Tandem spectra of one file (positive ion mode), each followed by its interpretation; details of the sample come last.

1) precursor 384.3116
81.0701 63 C6H9+
95.0857 73 C7H11+
107.0856 33 C8H11+
109.1013 65 C8H13+
133.1014 38 C10H13+
135.1169 58 C10H15+
147.1170 100 C11H15+
149.1327 37 C11H17+
161.1326 76 C12H17+
175.1483 35 C13H19+
What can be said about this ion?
Best ion formula, uncertain: C22H42NO4+. Elutes at 5.5 min.

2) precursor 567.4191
81.0701 57 C6H9+
93.0700 52 C7H9+
95.0857 65 C7H11+
107.0857 56 C8H11+
109.1013 100 C8H13+
119.0856 78 C9H11+
121.1013 60
133.1014 55 C10H13+
145.1012 74 C11H13+
205.1590 71 C14H21O+
What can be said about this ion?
Composition C40H55O2+; not identified further. Likely class: Prenol lipids. Elutes at 6.7 min.

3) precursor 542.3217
81.0701 17 C6H9+
86.0966 36 C5H12N+
95.0857 17 C7H11+
104.1071 50 C5H14NO+
146.9819 100 C2H5NaO4P+
333.1511 19
337.2738 28 C21H37O3+
483.2486 72 C23H41NaO7P+
484.2520 21
542.3199 29 precursor
Which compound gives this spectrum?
Composition C26H50NNaO7P+; not identified further. Likely class: Glycerophospholipids. Elutes at 5.0 min.

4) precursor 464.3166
81.0701 63 C6H9+
102.0552 83 C4H8NO2+
105.0700 82 C8H9+
107.0867 59
119.0856 99 C9H11+
121.1012 72
133.1014 59 C10H13+
145.1013 100 C11H13+
157.1014 61 C12H13+
192.1023 87 C11H14NO2+
Best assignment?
Formula C30H41NO3 ([M+H]+), rings plus double bonds: 11. No structure assigned. Elutes at 4.8 min.

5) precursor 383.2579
93.0701 24 C7H9+
95.0857 18 C7H11+
105.0701 24 C8H9+
109.1014 100 C8H13+
119.0858 18 C9H11+
121.1013 21
145.1014 18 C11H13+
157.1015 21 C12H13+
165.0913 18 C10H13O2+
221.1539 28 C14H21O2+
Which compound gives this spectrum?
Composition C25H35O3+; not identified further. Elutes at 5.4 min.

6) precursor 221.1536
95.0857 7 C7H11+
119.0492 13 C8H7O+
119.0859 6 C9H11+
133.1013 10 C10H13+
151.0757 7 C9H11O2+
161.1326 31 C12H17+
163.0392 13
163.1120 6 C11H15O+
178.1228 17
221.1539 100 precursor
Identity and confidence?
Composition C14H21O2+; not identified further. Elutes at 4.8 min.

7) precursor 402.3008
123.0806 2 C8H11O+
146.0966 4 C10H12N+
188.1436 17 C13H18N+
189.1470 3
202.1594 2 C14H20N+
216.1751 8 C15H22N+
218.1905 2 C15H24N+
300.1949 3 C19H26NO2+
374.3054 2 C24H40NO2+
402.3007 100 precursor
Best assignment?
Composition C25H40NO3+; not identified further. Elutes at 4.9 min.

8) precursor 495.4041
81.0701 18 C6H9+
85.1014 15 C6H13+
95.0856 19 C7H11+
127.0754 53 C7H11O2+
139.0754 100 C8H11O2+
347.3314 19 C24H43O+
417.3731 15 C28H49O2+
445.3682 36 C29H49O3+
477.3938 87 C30H53O4+
478.3974 35
Annotation?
Composition C30H55O5+; not identified further. Elutes at 6.0 min.

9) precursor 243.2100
95.0856 11 C7H11+
121.1013 14
133.1012 15 C10H13+
135.1169 15 C10H15+
145.1012 12 C11H13+
147.1170 16 C11H15+
159.1171 11 C12H15+
161.1328 19 C12H17+
173.1328 17 C13H17+
243.2108 100 precursor
What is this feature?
Composition C18H27+; not identified further. Elutes at 4.9 min.

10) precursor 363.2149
81.0702 8 C6H9+
93.0701 6 C7H9+
95.0855 7 C7H11+
107.0856 6 C8H11+
109.1015 8 C8H13+
119.0859 6 C9H11+
133.1012 13 C10H13+
145.1013 6 C11H13+
151.1121 8 C10H15O+
363.2145 100 precursor
Identity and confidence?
Composition C21H31O5+; not identified further. Elutes at 5.4 min.

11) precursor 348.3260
81.0700 22 C6H9+
83.0856 7 C6H11+
85.1013 11 C6H13+
88.1122 100 C5H14N+
89.0598 36
95.0856 24 C7H11+
109.1013 15 C8H13+
123.1169 7 C9H15+
151.0966 13
348.3257 11 precursor
Identity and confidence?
Composition C23H42NO+; not identified further. Elutes at 5.7 min.

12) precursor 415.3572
83.0860 5 C6H11+
95.0865 13 C7H11+
107.0864 7 C8H11+
119.0857 80 C9H11+
135.0820 11
151.0755 100 C9H11O2+
152.0813 11
177.0936 24
191.1071 31 C12H15O2+
205.1223 20 C13H17O2+
Annotation?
Composition C28H47O2+; not identified further. Elutes at 6.4 min.
Structure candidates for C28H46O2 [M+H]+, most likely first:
  CC(C)=CCCC(C)CCCC(C)CCCC1(C)CCc2cc(O)c(C)c(C)c2O1 (16%)
  CC(=CCCC(C)CCCC1(C)CCc2c(C)c(O)cc(C)c2O1)CCCC(C)C (8%)
  CC(=CCC1=CC(=O)C(C)=C(C)C1=O)CCCC(C)CCCC(C)CCCC(C)C (7%)
  not listed (69%)

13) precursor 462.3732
93.0700 39 C7H9+
105.0700 63 C8H9+
119.0856 52 C9H11+
121.1012 32
145.1013 62 C11H13+
157.1014 37 C12H13+
190.1591 100 C13H20N+
230.1904 36 C16H24N+
370.3106 47 C25H40NO+
462.3733 79 precursor
What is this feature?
Ion C32H48NO+; neutral C32H47NO, RDBE 10; structure open. Elutes at 5.2 min.

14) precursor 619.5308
81.0701 38 C6H9+
95.0856 44 C7H11+
109.1012 30 C8H13+
121.1010 20
123.1165 21 C9H15+
261.2211 69 C18H29O+
335.2582 59 C21H35O3+
341.3053 100 C21H41O3+
342.3091 21
619.5273 20 precursor
Which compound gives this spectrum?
Ion C39H71O5+, likely [M+H]+ of C39H70O5; structure open. Likely class: Glycerolipids. Elutes at 6.9 min.

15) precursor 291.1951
81.0701 14 C6H9+
93.0700 8 C7H9+
97.1013 8
105.0700 7 C8H9+
107.0856 8 C8H11+
119.0856 11 C9H11+
145.1013 7 C11H13+
273.1847 11 C18H25O2+
275.2003 9
291.1952 100 precursor
What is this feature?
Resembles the [M+H-H2O]+ spectrum of FA 18:4+1O (CCC=CCC1C(=O)C=CC1CCCCCCCC(=O)O, m/z 275.2006); the precursor differs by +O. Ion formula C18H27O3+. Probably an extra oxygen (hydroxylated or oxidized form); the site is not known. The link is tentative. Elutes at 4.9 min.

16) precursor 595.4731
79.0544 42 C6H7+
81.0700 54 C6H9+
93.0699 61 C7H9+
95.0857 56 C7H11+
107.0856 33 C8H11+
119.0856 35 C9H11+
121.1011 49
135.1170 35 C10H15+
145.1011 36 C11H13+
595.4716 100 precursor
Annotation?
Composition C39H63O4+; not identified further. Likely class: Glycerolipids. Elutes at 6.2 min.

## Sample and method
Species: Zea mays
Acquired on: Q-Exactive
Preparation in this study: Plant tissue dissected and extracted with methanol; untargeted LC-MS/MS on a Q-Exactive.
Material: corn plant tissue
Treatment: untreated control
Extract: methanol
Study: Corn-Bacillus Interaction V
Accession: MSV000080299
